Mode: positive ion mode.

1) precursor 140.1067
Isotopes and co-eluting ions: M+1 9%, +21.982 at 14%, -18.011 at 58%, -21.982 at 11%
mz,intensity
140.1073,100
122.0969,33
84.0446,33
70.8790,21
The ion is C8H14NO+. Confidence 0.98. tR 1.1 min. Collision energy 53.
Peak formulas, by exact mass: m/z 84.0446 C4H6NO+ (C4H8 lost); m/z 122.0969 C8H12N+ (H2O lost); m/z 140.1073 C8H14NO+ precursor

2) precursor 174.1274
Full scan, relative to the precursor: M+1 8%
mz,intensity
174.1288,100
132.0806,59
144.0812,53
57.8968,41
The ion is C12H16N+. Confidence 0.97. tR 0.3 min. Collision energy 53.
Structure candidates, most likely first: 1,3,3-trimethyl-2-methylideneindole, C=C1N(C)c2ccccc2C1(C)C as [M+H]+ (0.07); 2',7-dimethylspiro[1,2-dihydroindole-3,1'-cyclopropane], Cc1cccc2c1NCC21CC1C as [M+H]+ (0.04); Pentedrone, CCCC(NC)C(=O)c1ccccc1 as [M+H-H2O]+ (0.03); none of these (0.86)
Peak formulas, by exact mass: m/z 132.0806 C9H10N+ (C3H6 lost); m/z 144.0812 C10H10N+ (C2H6 lost); m/z 174.1288 C12H16N+ precursor

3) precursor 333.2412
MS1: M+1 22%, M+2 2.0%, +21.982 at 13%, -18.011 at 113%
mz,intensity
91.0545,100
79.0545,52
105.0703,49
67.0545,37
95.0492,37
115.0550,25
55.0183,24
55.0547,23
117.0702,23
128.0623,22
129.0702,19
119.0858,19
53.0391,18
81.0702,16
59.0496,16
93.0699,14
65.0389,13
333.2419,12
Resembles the [M+H]+ spectrum of Dihydrotestosterone (CC12CCC3C(CCC4CC(=O)CCC43C)C1CCC2O, m/z 291.2319); the precursor differs by +C2H2O. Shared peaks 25, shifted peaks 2. That gives C21H32O3 ([M+H]+). The link is tentative. tR 1.0 min. Collision energy 53.
Peak formulas, by exact mass: m/z 53.0391 C4H5+; m/z 55.0183 C3H3O+; m/z 55.0547 C4H7+; m/z 65.0389 C5H5+; m/z 67.0545 C5H7+; m/z 79.0545 C6H7+; m/z 81.0702 C6H9+; m/z 91.0545 C7H7+; m/z 93.0699 C7H9+; m/z 95.0492 C6H7O+; m/z 105.0703 C8H9+; m/z 115.0550 C9H7+; m/z 117.0702 C9H9+; m/z 119.0858 C9H11+; m/z 128.0623 C10H8+•; m/z 129.0702 C10H9+; m/z 333.2419 C21H33O3+ precursor

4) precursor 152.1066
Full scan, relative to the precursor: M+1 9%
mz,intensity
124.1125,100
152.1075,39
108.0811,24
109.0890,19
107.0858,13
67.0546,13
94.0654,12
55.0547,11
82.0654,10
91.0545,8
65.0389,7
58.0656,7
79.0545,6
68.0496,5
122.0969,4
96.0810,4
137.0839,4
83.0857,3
The ion is C9H14NO+. Confidence 0.99. tR 1.1 min. Collision energy 53.
Peak formulas, by exact mass: m/z 55.0547 C4H7+ (C5H7NO lost); m/z 58.0656 C3H8N+ (C6H6O lost); m/z 65.0389 C5H5+ (C4H9NO lost); m/z 67.0546 C5H7+ (C4H7NO lost); m/z 68.0496 C4H6N+ (C5H8O lost); m/z 79.0545 C6H7+ (C3H7NO lost); m/z 82.0654 C5H8N+ (C4H6O lost); m/z 91.0545 C7H7+ (C2H7NO lost); m/z 94.0654 C6H8N+ (C3H6O lost); m/z 107.0858 C8H11+ (CH3NO lost); m/z 108.0811 C7H10N+ (C2H4O lost); m/z 122.0969 C8H12N+ (CH2O lost); m/z 124.1125 C8H14N+ (CO lost); m/z 152.1075 C9H14NO+ precursor

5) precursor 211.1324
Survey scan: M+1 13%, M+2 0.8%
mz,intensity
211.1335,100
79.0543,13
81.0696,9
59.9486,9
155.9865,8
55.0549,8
The ion is C12H19O3+. Confidence 0.98. tR 0.7 min. Collision energy 53.
Peak formulas, by exact mass: m/z 55.0549 C4H7+; m/z 79.0543 C6H7+; m/z 81.0696 C6H9+; m/z 211.1335 C12H19O3+ precursor

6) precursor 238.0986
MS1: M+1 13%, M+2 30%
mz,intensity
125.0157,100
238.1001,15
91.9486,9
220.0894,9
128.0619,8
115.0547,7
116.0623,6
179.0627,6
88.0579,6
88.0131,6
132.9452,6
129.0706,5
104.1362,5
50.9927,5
The ion is C13H17ClNO+. Confidence 1.00. tR 0.8 min. Collision energy 53.
Peak formulas, by exact mass: m/z 115.0547 C9H7+; m/z 125.0157 C7H6Cl+; m/z 129.0706 C10H9+; m/z 179.0627 C11H12Cl+ (C2H5NO lost); m/z 220.0894 C13H15ClN+ (H2O lost); m/z 238.1001 C13H17ClNO+ precursor

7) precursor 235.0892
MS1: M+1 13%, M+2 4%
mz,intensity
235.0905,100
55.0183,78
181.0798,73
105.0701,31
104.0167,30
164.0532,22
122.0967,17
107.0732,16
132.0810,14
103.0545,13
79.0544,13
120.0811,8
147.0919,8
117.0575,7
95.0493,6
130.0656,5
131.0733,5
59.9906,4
C12H15N2OS+; most likely C12H14N2OS as [M+H]+. No structure assigned. Likely class: Benzene and substituted derivatives. Confidence 0.95. tR 0.9 min. Collision energy 53.
Structure candidates for C12H14N2OS [M+H]+, most likely first: 2-(2,6-dimethylphenyl)imino-1,3-thiazinan-4-one, Cc1cccc(C)c1N=C1NC(=O)CCS1 (0.49); 2-(2,4-dimethylphenyl)imino-1,3-thiazinan-4-one, Cc1ccc(N=C2NC(=O)CCS2)c(C)c1 (0.13); none of these (0.38)
Peak formulas, by exact mass: m/z 55.0183 C3H3O+; m/z 59.9906 CH2NS+; m/z 79.0544 C6H7+; m/z 95.0493 C6H7O+; m/z 103.0545 C8H7+; m/z 104.0167 C3H6NOS+; m/z 105.0701 C8H9+; m/z 107.0732 C7H9N+•; m/z 120.0811 C8H10N+; m/z 122.0967 C8H12N+; m/z 130.0656 C9H8N+; m/z 132.0810 C9H10N+; m/z 147.0919 C9H11N2+ (C3H4OS lost); m/z 164.0532 C9H10NS+ (C3H5NO lost); m/z 181.0798 C9H13N2S+ (C3H2O lost); m/z 235.0905 C12H15N2OS+ precursor

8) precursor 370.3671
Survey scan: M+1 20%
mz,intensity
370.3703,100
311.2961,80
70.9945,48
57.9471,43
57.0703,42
The ion is C23H48NO2+. Confidence 0.94. tR 0.7 min. Collision energy 53.
Peak formulas, by exact mass: m/z 57.0703 C4H9+; m/z 311.2961 C20H39O2+ (C3H9N lost); m/z 370.3703 C23H48NO2+ precursor

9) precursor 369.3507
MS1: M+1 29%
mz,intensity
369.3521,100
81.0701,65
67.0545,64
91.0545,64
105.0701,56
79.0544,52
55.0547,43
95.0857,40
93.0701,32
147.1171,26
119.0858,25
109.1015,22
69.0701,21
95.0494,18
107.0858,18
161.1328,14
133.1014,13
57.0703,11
The ion is C27H45+. Confidence 0.98. tR 0.9 min. Collision energy 53.
Peak formulas, by exact mass: m/z 55.0547 C4H7+; m/z 57.0703 C4H9+; m/z 67.0545 C5H7+; m/z 69.0701 C5H9+; m/z 79.0544 C6H7+; m/z 81.0701 C6H9+; m/z 91.0545 C7H7+; m/z 93.0701 C7H9+; m/z 95.0857 C7H11+; m/z 105.0701 C8H9+; m/z 107.0858 C8H11+; m/z 109.1015 C8H13+; m/z 119.0858 C9H11+; m/z 133.1014 C10H13+; m/z 147.1171 C11H15+; m/z 161.1328 C12H17+; m/z 369.3521 C27H45+ precursor

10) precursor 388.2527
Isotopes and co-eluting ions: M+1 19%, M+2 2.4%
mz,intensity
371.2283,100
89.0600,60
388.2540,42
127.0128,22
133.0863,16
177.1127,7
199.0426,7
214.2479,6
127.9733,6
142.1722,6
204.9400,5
[M+NH4]+ of C16H34O9: Octaethylene glycol, OCCOCCOCCOCCOCCOCCOCCOCCO, or an isomer much like it. Likely class: Organooxygen compounds. Confidence 0.91. tR 1.1 min. Collision energy 53.
Structure candidates for C16H34O9 [M+NH4]+, most likely first: Octaethylene glycol, OCCOCCOCCOCCOCCOCCOCCOCCO (0.44); none of these (0.56)
Peak formulas, by exact mass: m/z 89.0600 C4H9O2+; m/z 133.0863 C6H13O3+; m/z 177.1127 C8H17O4+; m/z 371.2283 C16H35O9+ (NH3 lost); m/z 388.2540 C16H38NO9+ precursor

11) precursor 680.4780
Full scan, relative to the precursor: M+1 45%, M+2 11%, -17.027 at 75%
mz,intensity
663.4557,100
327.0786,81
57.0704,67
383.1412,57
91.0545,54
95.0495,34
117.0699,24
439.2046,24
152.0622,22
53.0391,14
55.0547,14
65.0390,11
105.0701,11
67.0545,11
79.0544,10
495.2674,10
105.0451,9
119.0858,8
The ion is C42H67NO4P+. Likely class: Organic phosphoric acids and derivatives. Confidence 0.92. tR 0.9 min. Collision energy 53.
Peak formulas, by exact mass: m/z 53.0391 C4H5+; m/z 55.0547 C4H7+; m/z 57.0704 C4H9+; m/z 65.0390 C5H5+; m/z 67.0545 C5H7+; m/z 79.0544 C6H7+; m/z 91.0545 C7H7+; m/z 95.0495 C6H7O+; m/z 105.0701 C8H9+; m/z 117.0699 C9H9+; m/z 119.0858 C9H11+; m/z 327.0786 C18H16O4P+; m/z 383.1412 C22H24O4P+; m/z 439.2046 C26H32O4P+; m/z 495.2674 C30H40O4P+; m/z 663.4557 C42H64O4P+ (NH3 lost)

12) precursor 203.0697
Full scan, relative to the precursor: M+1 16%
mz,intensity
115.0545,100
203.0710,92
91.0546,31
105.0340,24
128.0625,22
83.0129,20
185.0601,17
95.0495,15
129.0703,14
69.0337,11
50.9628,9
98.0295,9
The ion is C12H11O3+. Confidence 1.00. tR 0.8 min. Collision energy 53.
Peak formulas, by exact mass: m/z 69.0337 C4H5O+; m/z 83.0129 C4H3O2+; m/z 91.0546 C7H7+; m/z 95.0495 C6H7O+; m/z 105.0340 C7H5O+ (C5H6O2 lost); m/z 115.0545 C9H7+ (C3H4O3 lost); m/z 128.0625 C10H8+•; m/z 129.0703 C10H9+ (C2H2O3 lost); m/z 185.0601 C12H9O2+ (H2O lost); m/z 203.0710 C12H11O3+ precursor

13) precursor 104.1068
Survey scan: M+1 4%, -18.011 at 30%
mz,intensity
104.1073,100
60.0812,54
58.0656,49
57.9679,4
The ion is C5H14NO+. Likely class: Organonitrogen compounds. Confidence 1.00. tR 0.4 min. Collision energy 53.
Peak formulas, by exact mass: m/z 58.0656 C3H8N+ (C2H6O lost); m/z 60.0812 C3H10N+ (C2H4O lost); m/z 104.1073 C5H14NO+ precursor

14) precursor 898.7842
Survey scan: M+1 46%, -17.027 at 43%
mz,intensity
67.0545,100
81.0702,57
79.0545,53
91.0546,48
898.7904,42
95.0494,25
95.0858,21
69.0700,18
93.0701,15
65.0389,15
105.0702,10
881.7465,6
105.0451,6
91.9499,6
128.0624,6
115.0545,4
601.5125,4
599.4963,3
C57H104NO6+; most likely C57H100O6 as [M+NH4]+. No structure assigned. Likely class: Glycerolipids. Confidence 0.94. tR 0.9 min. Collision energy 53.
Peak formulas, by exact mass: m/z 65.0389 C5H5+; m/z 67.0545 C5H7+; m/z 69.0700 C5H9+; m/z 79.0545 C6H7+; m/z 81.0702 C6H9+; m/z 91.0546 C7H7+; m/z 93.0701 C7H9+; m/z 95.0494 C6H7O+; m/z 95.0858 C7H11+; m/z 105.0702 C8H9+; m/z 115.0545 C9H7+; m/z 898.7904 C57H104NO6+ precursor

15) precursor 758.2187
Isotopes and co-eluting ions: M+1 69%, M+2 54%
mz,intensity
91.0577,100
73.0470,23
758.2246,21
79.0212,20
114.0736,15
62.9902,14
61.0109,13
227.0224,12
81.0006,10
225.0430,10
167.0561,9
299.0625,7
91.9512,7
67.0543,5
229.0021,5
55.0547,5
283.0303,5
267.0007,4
Unknown. tR 0.9 min. Collision energy 53.

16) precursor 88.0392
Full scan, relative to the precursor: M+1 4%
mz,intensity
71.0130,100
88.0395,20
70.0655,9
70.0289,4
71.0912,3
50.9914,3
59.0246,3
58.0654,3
The ion is C3H6NO2+. Confidence 1.00. tR 0.4 min. Collision energy 53.
Peak formulas, by exact mass: m/z 71.0130 C3H3O2+ (NH3 lost); m/z 88.0395 C3H6NO2+ precursor

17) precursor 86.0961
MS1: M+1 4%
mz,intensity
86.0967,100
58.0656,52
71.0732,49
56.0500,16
The ion is C5H12N+. Likely class: Organonitrogen compounds. Confidence 1.00. tR 0.1 min. Collision energy 53.
Peak formulas, by exact mass: m/z 56.0500 C3H6N+ (C2H6 lost); m/z 58.0656 C3H8N+ (C2H4 lost); m/z 86.0967 C5H12N+ precursor

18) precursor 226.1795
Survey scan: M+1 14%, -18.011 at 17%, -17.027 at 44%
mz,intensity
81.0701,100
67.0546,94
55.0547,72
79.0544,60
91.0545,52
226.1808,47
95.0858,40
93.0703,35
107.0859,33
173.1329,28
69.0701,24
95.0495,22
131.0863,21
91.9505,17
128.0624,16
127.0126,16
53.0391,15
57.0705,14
The ion is C13H24NO2+. Confidence 1.00. tR 1.0 min. Collision energy 53.
Peak formulas, by exact mass: m/z 53.0391 C4H5+; m/z 55.0547 C4H7+; m/z 57.0705 C4H9+; m/z 67.0546 C5H7+; m/z 69.0701 C5H9+; m/z 79.0544 C6H7+; m/z 81.0701 C6H9+; m/z 91.0545 C7H7+; m/z 93.0703 C7H9+; m/z 95.0495 C6H7O+; m/z 95.0858 C7H11+; m/z 107.0859 C8H11+; m/z 131.0863 C10H11+ (C3H13NO2 lost); m/z 173.1329 C13H17+ (2 H2O + NH3 lost); m/z 226.1808 C13H24NO2+ precursor

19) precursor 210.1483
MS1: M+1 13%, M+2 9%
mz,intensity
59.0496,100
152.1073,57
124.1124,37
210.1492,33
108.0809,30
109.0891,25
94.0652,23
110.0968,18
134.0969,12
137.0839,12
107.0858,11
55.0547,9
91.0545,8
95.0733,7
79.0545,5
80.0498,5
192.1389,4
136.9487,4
The ion is C12H20NO2+. Confidence 0.99. tR 1.1 min. Collision energy 53.
Peak formulas, by exact mass: m/z 55.0547 C4H7+; m/z 59.0496 C3H7O+; m/z 79.0545 C6H7+; m/z 80.0498 C5H6N+; m/z 91.0545 C7H7+; m/z 94.0652 C6H8N+; m/z 107.0858 C8H11+; m/z 108.0809 C7H10N+; m/z 110.0968 C7H12N+; m/z 124.1124 C8H14N+ (C4H6O2 lost); m/z 134.0969 C9H12N+ (C3H8O2 lost); m/z 137.0839 C8H11NO+•; m/z 152.1073 C9H14NO+ (C3H6O lost); m/z 192.1389 C12H18NO+ (H2O lost); m/z 210.1492 C12H20NO2+ precursor

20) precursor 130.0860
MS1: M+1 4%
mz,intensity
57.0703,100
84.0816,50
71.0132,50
The ion is C6H12NO2+. Confidence 0.99. tR 0.5 min. Collision energy 53.
Structure candidates, most likely first: NC(CC1CC1)C(=O)O as [M+H]+ (0.07); 4-Methyl-2-pyroolidine carboxylic acid, CC1CNC(C(=O)O)C1 as [M+H]+ (0.05); Hydroxyisoleucine, CC(O)C(C)C(N)C(=O)O as [M+H-H2O]+ (0.04); none of these (0.84)
Peak formulas, by exact mass: m/z 57.0703 C4H9+ (C2H3NO2 lost); m/z 71.0132 C3H3O2+ (C3H9N lost); m/z 84.0816 C5H10N+ (CH2O2 lost)

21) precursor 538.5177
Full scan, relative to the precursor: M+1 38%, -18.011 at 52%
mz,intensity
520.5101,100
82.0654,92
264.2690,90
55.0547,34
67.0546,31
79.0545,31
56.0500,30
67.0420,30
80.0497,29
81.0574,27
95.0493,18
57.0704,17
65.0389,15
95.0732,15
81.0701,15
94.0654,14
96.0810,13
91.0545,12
[M+H]+ of Cer 18:1;O2/16:0, C34H67NO3 (rule-based lipid annotation). Double-bond positions are not determined. tR 0.9 min. Collision energy 53.
Peak formulas, by exact mass: m/z 55.0547 C4H7+; m/z 56.0500 C3H6N+; m/z 57.0704 C4H9+; m/z 65.0389 C5H5+; m/z 67.0546 C5H7+; m/z 79.0545 C6H7+; m/z 80.0497 C5H6N+; m/z 81.0701 C6H9+; m/z 82.0654 C5H8N+; m/z 91.0545 C7H7+; m/z 94.0654 C6H8N+; m/z 95.0493 C6H7O+; m/z 96.0810 C6H10N+; m/z 264.2690 C18H34N+; m/z 520.5101 C34H66NO2+ (H2O lost)

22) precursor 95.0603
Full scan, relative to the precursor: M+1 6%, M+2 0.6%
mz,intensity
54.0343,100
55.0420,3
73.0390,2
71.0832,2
The ion is C5H7N2+. Confidence 0.97. tR 0.0 min. Collision energy 53.
Peak formulas, by exact mass: m/z 54.0343 C3H4N+ (C2H3N lost)

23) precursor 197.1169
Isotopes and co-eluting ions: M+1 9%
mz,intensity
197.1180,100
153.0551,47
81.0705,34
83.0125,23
The ion is C11H17O3+. Confidence 0.98. tR 0.7 min. Collision energy 53.
Peak formulas, by exact mass: m/z 81.0705 C6H9+; m/z 83.0125 C4H3O2+; m/z 153.0551 C8H9O3+ (C3H8 lost); m/z 197.1180 C11H17O3+ precursor

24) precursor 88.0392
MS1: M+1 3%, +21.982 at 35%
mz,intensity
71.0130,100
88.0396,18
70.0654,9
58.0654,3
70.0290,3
The ion is C3H6NO2+. Confidence 1.00. tR 0.0 min. Collision energy 53.
Peak formulas, by exact mass: m/z 71.0130 C3H3O2+ (NH3 lost); m/z 88.0396 C3H6NO2+ precursor

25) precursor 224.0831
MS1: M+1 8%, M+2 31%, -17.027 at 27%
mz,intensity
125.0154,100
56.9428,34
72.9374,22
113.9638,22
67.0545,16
The ion is C12H15ClNO+. Confidence 0.91. tR 0.2 min. Collision energy 53.
Peak formulas, by exact mass: m/z 67.0545 C5H7+; m/z 125.0154 C7H6Cl+ (C5H9NO lost)

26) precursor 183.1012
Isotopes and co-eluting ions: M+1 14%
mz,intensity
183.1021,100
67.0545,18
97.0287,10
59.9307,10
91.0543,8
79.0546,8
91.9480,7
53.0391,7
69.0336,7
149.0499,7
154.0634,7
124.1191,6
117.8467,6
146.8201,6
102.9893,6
The ion is C10H15O3+. Confidence 0.94. tR 0.7 min. Collision energy 53.
Structure candidates for C10H14O3 [M+H]+, most likely first: ethyl 2-ethenyl-5-methyl-2,3-dihydrofuran-4-carboxylate, C=CC1CC(C(=O)OCC)=C(C)O1 (0.13); 6-(1-hydroxypentyl)pyran-2-one, CCCCC(O)c1cccc(=O)o1 (0.09); 2-(2-hydroxypent-4-enyl)-2H-pyran-5-one, C=CCC(O)CC1C=CC(=O)CO1 (0.08); none of these (0.70)
Peak formulas, by exact mass: m/z 53.0391 C4H5+; m/z 67.0545 C5H7+; m/z 69.0336 C4H5O+; m/z 79.0546 C6H7+; m/z 91.0543 C7H7+ (C3H8O3 lost); m/z 97.0287 C5H5O2+ (C5H10O lost); m/z 154.0634 C8H10O3+•; m/z 183.1021 C10H15O3+ precursor

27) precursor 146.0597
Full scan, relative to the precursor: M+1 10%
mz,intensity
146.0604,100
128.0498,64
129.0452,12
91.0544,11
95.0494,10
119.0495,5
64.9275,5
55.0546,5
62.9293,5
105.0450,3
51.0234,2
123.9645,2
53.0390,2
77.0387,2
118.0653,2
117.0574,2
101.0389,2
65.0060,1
The ion is C9H8NO+. May be an in-source fragment. Confidence 1.00. tR 1.1 min. Collision energy 53.
Peak formulas, by exact mass: m/z 91.0544 C7H7+ (C2HNO lost); m/z 119.0495 C8H7O+ (HCN lost); m/z 128.0498 C9H6N+ (H2O lost); m/z 146.0604 C9H8NO+ precursor

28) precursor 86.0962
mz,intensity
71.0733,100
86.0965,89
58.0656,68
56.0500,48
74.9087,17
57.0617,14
The ion is C5H12N+. Likely class: Organonitrogen compounds. Confidence 1.00. tR 0.6 min. Collision energy 53.
Peak formulas, by exact mass: m/z 56.0500 C3H6N+ (C2H6 lost); m/z 58.0656 C3H8N+ (C2H4 lost); m/z 86.0965 C5H12N+ precursor

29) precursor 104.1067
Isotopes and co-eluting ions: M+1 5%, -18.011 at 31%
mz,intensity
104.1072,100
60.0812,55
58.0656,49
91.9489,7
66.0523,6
The ion is C5H14NO+. Likely class: Organonitrogen compounds. Confidence 1.00. tR 0.8 min. Collision energy 53.
Peak formulas, by exact mass: m/z 58.0656 C3H8N+ (C2H6O lost); m/z 60.0812 C3H10N+ (C2H4O lost); m/z 104.1072 C5H14NO+ precursor

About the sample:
Source: Rattus norvegicus
Mass spectrometer: Thermo Q Exactive Orbitrap
Material: serum
Time: 3 weeks treatment
Treatment: fluoxetine
Dose: 15 mg/kg/day
Health: control (group housed)
Sample: group: Control
Data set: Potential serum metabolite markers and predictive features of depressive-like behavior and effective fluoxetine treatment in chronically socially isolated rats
